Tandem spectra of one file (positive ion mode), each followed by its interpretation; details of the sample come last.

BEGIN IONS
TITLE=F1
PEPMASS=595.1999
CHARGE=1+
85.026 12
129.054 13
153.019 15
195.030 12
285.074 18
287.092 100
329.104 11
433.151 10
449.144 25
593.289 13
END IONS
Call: Composition C28H35O14+; not identified further. Class: Flavonoids. It comes off at 3.5 min.
Annotated peaks: 449.144: C22H25O10+; 287.092: C16H15O5+; 285.074: C16H13O5+; 195.030: C9H7O5+; 153.019: C7H5O4+; 129.054: C6H9O3+

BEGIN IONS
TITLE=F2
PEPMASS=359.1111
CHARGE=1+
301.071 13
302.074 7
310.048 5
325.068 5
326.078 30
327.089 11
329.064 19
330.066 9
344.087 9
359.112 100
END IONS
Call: Ion C19H19O7+, likely [M+H]+ of C19H18O7; structure open. Class: Flavonoids. It comes off at 4.1 min.
Annotated peaks: 359.112: C19H19O7+ (precursor); 329.064: C17H13O7+; 325.068: C18H13O6+; 301.071: C16H13O6+

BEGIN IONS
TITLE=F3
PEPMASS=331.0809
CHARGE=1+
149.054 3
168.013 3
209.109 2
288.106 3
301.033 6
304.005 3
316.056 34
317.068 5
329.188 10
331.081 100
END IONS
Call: Composition C17H15O7+; not identified further. Class: Flavonoids. It comes off at 4.2 min.
Annotated peaks: 331.081: C17H15O7+ (precursor); 301.033: C15H9O7+

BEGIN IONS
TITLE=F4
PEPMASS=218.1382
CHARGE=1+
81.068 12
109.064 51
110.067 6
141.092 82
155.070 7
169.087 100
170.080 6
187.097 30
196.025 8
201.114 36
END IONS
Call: Composition C10H20NO4+; not identified further. Another ion of the same compound would help confirm this. It comes off at 4.5 min.
Annotated peaks: 187.097: C9H15O4+; 170.080: C8H12NO3+; 169.087: C9H13O3+; 155.070: C8H11O3+; 109.064: C7H9O+

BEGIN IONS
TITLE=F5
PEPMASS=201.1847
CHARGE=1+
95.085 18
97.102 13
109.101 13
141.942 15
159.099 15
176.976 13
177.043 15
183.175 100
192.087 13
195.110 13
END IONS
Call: Composition C12H25O2+; not identified further. It comes off at 5.1 min.
Annotated peaks: 183.175: C12H23O+; 109.101: C8H13+; 97.102: C7H13+; 95.085: C7H11+

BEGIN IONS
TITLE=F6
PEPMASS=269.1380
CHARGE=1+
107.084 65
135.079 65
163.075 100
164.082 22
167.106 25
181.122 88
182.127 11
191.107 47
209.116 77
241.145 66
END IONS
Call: Composition C14H21O5+; not identified further. It comes off at 5.7 min.
Annotated peaks: 209.116: C12H17O3+; 191.107: C12H15O2+; 181.122: C11H17O2+; 167.106: C10H15O2+; 163.075: C10H11O2+; 135.079: C9H11O+; 107.084: C8H11+

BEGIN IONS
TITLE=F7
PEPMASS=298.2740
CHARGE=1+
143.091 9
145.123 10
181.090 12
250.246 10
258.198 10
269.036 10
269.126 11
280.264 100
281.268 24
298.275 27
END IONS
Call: Composition C18H36NO2+; not identified further. It comes off at 6.3 min.
Annotated peaks: 298.275: C18H36NO2+ (precursor); 280.264: C18H34NO+; 145.123: C8H17O2+

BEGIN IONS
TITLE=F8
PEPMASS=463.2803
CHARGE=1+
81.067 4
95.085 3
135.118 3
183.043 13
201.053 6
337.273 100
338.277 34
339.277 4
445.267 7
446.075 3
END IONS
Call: Ion C23H44O7P+, likely [M+H]+ of C23H43O7P; structure open. Class: Glycerophospholipids. It comes off at 7.9 min.
Annotated peaks: 445.267: C23H42O6P+; 337.273: C21H37O3+; 183.043: C12H7O2+
Structure candidates for C23H43O7P [M+H]+, most likely first: 0.50 CCCCCC=CCC=CCCCCCCCC(=O)OCC(O)COP(=O)(O)OCC; 0.04 CCCCCC=CCC=CCCCCCCCC(=O)OCC(O)COP(=O)(OC)OC (in silico); 0.03 CCCCCC=CCC=CCCCCCCCC(=O)OC(CO)COP(=O)(O)OCC (in silico); 0.43 something else

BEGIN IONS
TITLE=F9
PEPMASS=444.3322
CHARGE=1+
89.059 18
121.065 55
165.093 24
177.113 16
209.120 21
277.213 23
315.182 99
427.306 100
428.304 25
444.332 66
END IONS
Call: Composition C24H46NO6+; not identified further. It comes off at 11.5 min.
Annotated peaks: 444.332: C24H46NO6+ (precursor); 427.306: C24H43O6+; 315.182: C16H27O6+; 121.065: C8H9O+

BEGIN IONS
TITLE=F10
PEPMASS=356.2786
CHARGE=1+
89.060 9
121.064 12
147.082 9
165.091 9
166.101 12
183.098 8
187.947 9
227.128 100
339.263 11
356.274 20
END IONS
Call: Composition C20H38NO4+; not identified further. It comes off at 13.7 min.
Annotated peaks: 356.274: C20H38NO4+ (precursor); 227.128: C12H19O4+; 165.091: C10H13O2+; 121.064: C8H9O+

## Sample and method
Organism or sample type: Citrus sinensis
Acquired on: maXis 4G
Material: leaf
Extract: ethanol (100%)
Data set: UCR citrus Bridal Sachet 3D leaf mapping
